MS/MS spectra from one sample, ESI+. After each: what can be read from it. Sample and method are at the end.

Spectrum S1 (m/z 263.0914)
91.055=0.061 C7H7+;93.071=0.099 C7H9+;95.086=0.065 C7H11+;99.081=0.072 C6H11O+;111.044=0.061 C6H7O2+;111.081=0.064 C7H11O+;123.081=0.088 C8H11O+;127.076=0.118 C7H11O2+;129.070=0.072 C10H9+;131.086=0.318 C10H11+;139.076=0.134 C8H11O2+;144.057=0.106 C10H8O+•;157.065=0.144 C11H9O+;159.081=0.540 C11H11O+;163.112=0.076 C11H15O+ (loss of C3O4);165.091=0.060 C10H13O2+ (loss of C4H2O3);169.076=0.072;173.060=0.085 C11H9O2+ (loss of C3H6O3);181.123=0.111;185.060=0.141 C12H9O2+ (loss of C2H6O3);187.076=0.327 C12H11O2+ (loss of C2H4O3);191.107=0.169 C12H15O2+ (loss of C2O3);192.111=0.114;203.071=0.193 C12H11O3+ (loss of C2H4O2);204.079=0.393 C12H12O3+•;209.117=0.082;213.054=0.066;217.086=0.292 C13H13O3+ (loss of CH2O2);217.121=0.097;227.128=0.165;228.132=0.112;231.065=0.254 C13H11O4+ (loss of CH4O);235.061=0.147 C12H11O5+ (loss of C2H4);245.081=0.153 C14H13O4+ (loss of H2O);245.118=0.070;263.092=1.000 precursor
-> The ion is C14H15O5+. (p = 0.99). Observed at 701 s.

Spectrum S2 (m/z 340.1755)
85.029=0.125 C4H5O2+;86.097=0.406 C5H12N+;132.102=0.133 C6H14NO2+;167.071=1.000 C9H11O3+;177.055=0.131 C10H9O3+;209.081=0.224 C11H13O4+
-> Likely formula C17H25NO6 ([M+H]+, ion C17H26NO6+). Class: Carboxylic acids and derivatives. (p = 0.99). Observed at 701 s.
Ranked candidates for C17H25NO6 [M+H]+: CCC(C)C(NC(=O)CCc1cc(OC)c(O)c(OC)c1)C(=O)O (in silico) 19%; none of these 81%

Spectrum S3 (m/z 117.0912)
55.055=0.136 C4H7+ (loss of C2H6O2);57.034=0.102 C3H5O+ (loss of C3H8O);57.071=0.069 C4H9+ (loss of C2H4O2);59.050=0.091 C3H7O+ (loss of C3H6O);69.071=0.145 C5H9+ (loss of CH4O2);71.050=0.322 C4H7O+ (loss of C2H6O);71.086=0.039;72.082=0.133;75.045=0.389 C3H7O2+ (loss of C3H6);75.056=0.065;81.071=0.071 C6H9+ (loss of 2 H2O);87.045=0.177 C4H7O2+ (loss of C2H6);89.060=1.000 C4H9O2+ (loss of C2H4);99.045=0.188;99.081=0.045 C6H11O+ (loss of H2O);115.055=0.041;117.091=0.297 precursor
-> Likely formula C6H12O2 ([M+H]+, ion C6H13O2+). (p = 0.96). Observed at 702 s.
Ranked candidates for C6H12O2 [M+H]+: hexanoate, CCCCCC(=O)O 13%; 2-Methylvaleric Acid, CCCC(C)C(=O)O 11%; 4-Methylvaleric acid, CC(C)CCC(=O)O 5%; 2-ethylbutyric acid, CCC(CC)C(=O)O 4%; none of these 67%

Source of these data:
Species: Mus musculus
MS platform: Q-Exactive
Study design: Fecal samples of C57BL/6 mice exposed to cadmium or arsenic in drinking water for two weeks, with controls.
Sample: material: feces; medium: drinking water; strain: C57BL/6; time: 2 weeks exposure; method: nanoLC Q-Exactive positive DDA
Study: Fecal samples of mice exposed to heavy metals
